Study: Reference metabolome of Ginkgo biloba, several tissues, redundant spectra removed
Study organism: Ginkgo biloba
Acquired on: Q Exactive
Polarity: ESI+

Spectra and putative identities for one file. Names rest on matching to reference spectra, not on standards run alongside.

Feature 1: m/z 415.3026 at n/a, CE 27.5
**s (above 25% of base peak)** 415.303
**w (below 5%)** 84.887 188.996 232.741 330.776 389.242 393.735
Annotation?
No annotation.

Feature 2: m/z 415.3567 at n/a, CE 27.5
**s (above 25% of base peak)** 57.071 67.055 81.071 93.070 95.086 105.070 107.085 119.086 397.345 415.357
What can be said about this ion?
The ion is C28H47O2+.
Peak assignments: m/z 57.071 C4H9+; m/z 67.055 C5H7+; m/z 81.071 C6H9+; m/z 93.070 C7H9+; m/z 95.086 C7H11+; m/z 105.070 C8H9+; m/z 107.085 C8H11+; m/z 119.086 C9H11+; m/z 415.357 precursor

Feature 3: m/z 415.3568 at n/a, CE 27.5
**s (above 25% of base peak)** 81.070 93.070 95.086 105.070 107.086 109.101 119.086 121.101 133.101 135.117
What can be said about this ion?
The ion is C28H47O2+.
Peak assignments: m/z 81.070 C6H9+; m/z 93.070 C7H9+; m/z 95.086 C7H11+; m/z 105.070 C8H9+; m/z 107.086 C8H11+; m/z 109.101 C8H13+; m/z 119.086 C9H11+; m/z 121.101 C9H13+; m/z 133.101 C10H13+; m/z 135.117 C10H15+

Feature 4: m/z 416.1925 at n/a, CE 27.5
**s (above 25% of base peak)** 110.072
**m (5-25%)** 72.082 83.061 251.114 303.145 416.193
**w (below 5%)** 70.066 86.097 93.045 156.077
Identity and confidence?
Likely formula C20H25N5O5 ([M+H]+, ion C20H26N5O5+).
Ranked candidates for C20H25N5O5 [M+H]+: CC(=O)NC(C)C(=O)NC(Cc1cnc[nH]1)C(=O)NC(Cc1ccccc1)C(=O)O (in silico) 0.20; something else 0.80
Peak assignments: m/z 72.082 C4H10N+; m/z 83.061 C4H7N2+; m/z 86.097 C5H12N+; m/z 93.045 C5H5N2+; m/z 110.072 C5H8N3+; m/z 251.114 C11H15N4O3+; m/z 303.145 C15H19N4O3+; m/z 416.193 precursor

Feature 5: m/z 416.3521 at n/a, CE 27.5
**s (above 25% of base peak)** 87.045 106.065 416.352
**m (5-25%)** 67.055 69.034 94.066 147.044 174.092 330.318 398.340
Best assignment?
Likely formula C27H45NO2 ([M+H]+, ion C27H46NO2+).
Peak assignments: m/z 67.055 C5H7+; m/z 69.034 C4H5O+; m/z 87.045 C4H7O2+; m/z 94.066 C6H8N+; m/z 106.065 C7H8N+; m/z 147.044 C9H7O2+; m/z 174.092 C11H12NO+; m/z 416.352 precursor

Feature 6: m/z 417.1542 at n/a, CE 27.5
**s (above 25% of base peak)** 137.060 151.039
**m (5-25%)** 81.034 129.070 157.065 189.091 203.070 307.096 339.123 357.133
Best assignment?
Likely formula C22H24O8 ([M+H]+, ion C22H25O8+).
Ranked candidates for C22H24O8 [M+H]+: 1-Acetoxypinoresinol, COc1cc(C2OCC3(OC(C)=O)C(c4ccc(O)c(OC)c4)OCC23)ccc1O 0.31; COc1cc(C2OCC3C(c4cc(OC)c(O)c(C(C)=O)c4)OCC23O)ccc1O 0.04; something else 0.65
Peak assignments: m/z 81.034 C5H5O+; m/z 129.070 C10H9+; m/z 137.060 C8H9O2+; m/z 151.039 C8H7O3+; m/z 157.065 C11H9O+; m/z 189.091 C12H13O2+; m/z 203.070 C12H11O3+; m/z 339.123 C20H19O5+; m/z 357.133 C20H21O6+

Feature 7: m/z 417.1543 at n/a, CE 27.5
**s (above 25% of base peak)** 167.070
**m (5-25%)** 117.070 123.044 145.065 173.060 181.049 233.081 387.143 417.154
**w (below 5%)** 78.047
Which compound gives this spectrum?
The ion is C22H25O8+. Likely class: Furanoid lignans.
Ranked candidates for C22H26O9 [M+H-H2O]+: Ciwujiatone, COc1cc(C(=O)C2COC(c3cc(OC)c(O)c(OC)c3)C2CO)cc(OC)c1O 0.34; something else 0.66
Peak assignments: m/z 117.070 C9H9+; m/z 123.044 C7H7O2+; m/z 145.065 C10H9O+; m/z 167.070 C9H11O3+; m/z 173.060 C11H9O2+; m/z 181.049 C9H9O4+; m/z 233.081 C13H13O4+; m/z 387.143 C21H23O7+; m/z 417.154 precursor

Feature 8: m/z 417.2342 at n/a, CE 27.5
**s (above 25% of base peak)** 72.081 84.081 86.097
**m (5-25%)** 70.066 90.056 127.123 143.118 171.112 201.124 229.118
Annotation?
Likely formula C18H32N4O7 ([M+H]+, ion C18H33N4O7+). Likely class: Polypeptides.
Peak assignments: m/z 70.066 C4H8N+; m/z 72.081 C4H10N+; m/z 84.081 C5H10N+; m/z 86.097 C5H12N+; m/z 90.056 C3H8NO2+; m/z 127.123 C7H15N2+; m/z 143.118 C7H15N2O+; m/z 171.112 C8H15N2O2+; m/z 201.124 C9H17N2O3+; m/z 229.118 C10H17N2O4+

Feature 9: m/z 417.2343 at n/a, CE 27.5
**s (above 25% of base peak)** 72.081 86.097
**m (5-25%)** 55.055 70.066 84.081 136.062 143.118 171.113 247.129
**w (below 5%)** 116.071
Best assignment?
Likely formula C18H32N4O7 ([M+H]+, ion C18H33N4O7+). Likely class: Polypeptides.
Peak assignments: m/z 55.055 C4H7+; m/z 70.066 C4H8N+; m/z 72.081 C4H10N+; m/z 84.081 C5H10N+; m/z 86.097 C5H12N+; m/z 116.071 C5H10NO2+; m/z 143.118 C7H15N2O+; m/z 171.113 C8H15N2O2+; m/z 247.129 C10H19N2O5+

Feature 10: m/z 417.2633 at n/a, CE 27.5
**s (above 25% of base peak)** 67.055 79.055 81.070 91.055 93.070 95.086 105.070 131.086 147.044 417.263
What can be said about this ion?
The ion is C25H37O5+.
Peak assignments: m/z 67.055 C5H7+; m/z 79.055 C6H7+; m/z 81.070 C6H9+; m/z 91.055 C7H7+; m/z 93.070 C7H9+; m/z 95.086 C7H11+; m/z 105.070 C8H9+; m/z 131.086 C10H11+; m/z 147.044 C9H7O2+; m/z 417.263 precursor

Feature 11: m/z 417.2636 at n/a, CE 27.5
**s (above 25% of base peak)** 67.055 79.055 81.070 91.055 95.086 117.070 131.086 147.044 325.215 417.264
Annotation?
The ion is C25H37O5+.
Peak assignments: m/z 67.055 C5H7+; m/z 79.055 C6H7+; m/z 81.070 C6H9+; m/z 91.055 C7H7+; m/z 95.086 C7H11+; m/z 117.070 C9H9+; m/z 131.086 C10H11+; m/z 147.044 C9H7O2+; m/z 417.264 precursor

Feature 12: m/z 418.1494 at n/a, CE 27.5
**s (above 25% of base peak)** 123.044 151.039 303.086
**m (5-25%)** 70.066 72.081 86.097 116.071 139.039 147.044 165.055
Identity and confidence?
Likely formula C21H23NO8 ([M+H]+, ion C21H24NO8+). Likely class: Flavonoids.
Ranked candidates for C21H23NO8 [M+H]+: O=C(O)C1CCCN1Cc1c(O)cc(O)c2c1OC(c1ccc(O)c(O)c1)C(O)C2 (in silico) 0.17; something else 0.83
Peak assignments: m/z 70.066 C4H8N+; m/z 72.081 C4H10N+; m/z 86.097 C5H12N+; m/z 116.071 C5H10NO2+; m/z 123.044 C7H7O2+; m/z 139.039 C7H7O3+; m/z 147.044 C9H7O2+; m/z 151.039 C8H7O3+; m/z 165.055 C9H9O3+; m/z 303.086 C16H15O6+

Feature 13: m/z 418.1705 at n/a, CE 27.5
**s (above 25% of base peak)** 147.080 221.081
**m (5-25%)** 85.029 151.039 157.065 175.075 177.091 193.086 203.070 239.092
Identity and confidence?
Likely formula C18H24O10 ([M+NH4]+, ion C18H28NO10+).
Peak assignments: m/z 85.029 C4H5O2+; m/z 147.080 C10H11O+; m/z 151.039 C8H7O3+; m/z 157.065 C11H9O+; m/z 175.075 C11H11O2+; m/z 177.091 C11H13O2+; m/z 193.086 C11H13O3+; m/z 203.070 C12H11O3+; m/z 221.081 C12H13O4+; m/z 239.092 C12H15O5+

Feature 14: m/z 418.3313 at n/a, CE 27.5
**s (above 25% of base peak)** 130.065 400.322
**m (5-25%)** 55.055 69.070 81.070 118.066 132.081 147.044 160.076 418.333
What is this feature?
The ion is C26H44NO3+.
Peak assignments: m/z 55.055 C4H7+; m/z 69.070 C5H9+; m/z 81.070 C6H9+; m/z 118.066 C8H8N+; m/z 130.065 C9H8N+; m/z 132.081 C9H10N+; m/z 147.044 C9H7O2+; m/z 160.076 C10H10NO+; m/z 400.322 C26H42NO2+; m/z 418.333 precursor

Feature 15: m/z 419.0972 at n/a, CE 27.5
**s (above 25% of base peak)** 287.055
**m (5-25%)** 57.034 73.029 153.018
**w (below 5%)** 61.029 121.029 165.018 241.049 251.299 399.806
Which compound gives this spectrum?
Neutral formula C20H18O10 ([M+H]+); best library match Kaempferol-3-O-arabinoside, SMILES O=c1c(OC2OCC(O)C(O)C2O)c(-c2ccc(O)cc2)oc2cc(O)cc(O)c12. Ambiguous: Juglanin (O=c1c(OC2OC(CO)C(O)C2O)c(-c2ccc(O)cc2)oc2cc(O)cc(O)c12) fits too. (Flavonoids).
Peak assignments: m/z 57.034 C3H5O+; m/z 61.029 C2H5O2+; m/z 73.029 C3H5O2+; m/z 121.029 C7H5O2+; m/z 153.018 C7H5O4+; m/z 165.018 C8H5O4+; m/z 241.049 C14H9O4+; m/z 287.055 C15H11O6+

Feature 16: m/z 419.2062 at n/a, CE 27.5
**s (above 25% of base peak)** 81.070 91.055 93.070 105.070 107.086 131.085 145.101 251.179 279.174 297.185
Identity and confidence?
The ion is C23H31O7+.
Peak assignments: m/z 81.070 C6H9+; m/z 91.055 C7H7+; m/z 93.070 C7H9+; m/z 105.070 C8H9+; m/z 107.086 C8H11+; m/z 131.085 C10H11+; m/z 145.101 C11H13+; m/z 251.179 C19H23+; m/z 279.174 C20H23O+; m/z 297.185 C20H25O2+

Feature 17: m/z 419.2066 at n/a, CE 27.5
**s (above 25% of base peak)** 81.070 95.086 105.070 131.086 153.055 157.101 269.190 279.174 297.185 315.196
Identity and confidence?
The ion is C23H31O7+.
Peak assignments: m/z 81.070 C6H9+; m/z 95.086 C7H11+; m/z 105.070 C8H9+; m/z 131.086 C10H11+; m/z 153.055 C8H9O3+; m/z 157.101 C12H13+; m/z 269.190 C19H25O+; m/z 279.174 C20H23O+; m/z 297.185 C20H25O2+; m/z 315.196 C20H27O3+

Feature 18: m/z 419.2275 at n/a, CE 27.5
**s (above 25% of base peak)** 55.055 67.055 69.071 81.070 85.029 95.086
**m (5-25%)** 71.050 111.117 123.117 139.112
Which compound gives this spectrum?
The ion is C20H35O9+.
Peak assignments: m/z 55.055 C4H7+; m/z 67.055 C5H7+; m/z 69.071 C5H9+; m/z 71.050 C4H7O+; m/z 81.070 C6H9+; m/z 85.029 C4H5O2+; m/z 95.086 C7H11+; m/z 111.117 C8H15+; m/z 123.117 C9H15+; m/z 139.112 C9H15O+

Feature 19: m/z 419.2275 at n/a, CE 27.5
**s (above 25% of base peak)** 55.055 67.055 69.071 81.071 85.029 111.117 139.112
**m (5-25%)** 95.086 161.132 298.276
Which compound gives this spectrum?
The ion is C20H35O9+.
Peak assignments: m/z 55.055 C4H7+; m/z 67.055 C5H7+; m/z 69.071 C5H9+; m/z 81.071 C6H9+; m/z 85.029 C4H5O2+; m/z 95.086 C7H11+; m/z 111.117 C8H15+; m/z 139.112 C9H15O+; m/z 161.132 C12H17+

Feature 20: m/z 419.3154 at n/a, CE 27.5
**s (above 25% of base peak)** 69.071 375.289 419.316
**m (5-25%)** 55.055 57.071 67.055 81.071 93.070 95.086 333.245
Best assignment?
The ion is C26H43O4+.
Peak assignments: m/z 55.055 C4H7+; m/z 57.071 C4H9+; m/z 67.055 C5H7+; m/z 69.071 C5H9+; m/z 81.071 C6H9+; m/z 93.070 C7H9+; m/z 95.086 C7H11+; m/z 375.289 C24H39O3+; m/z 419.316 precursor
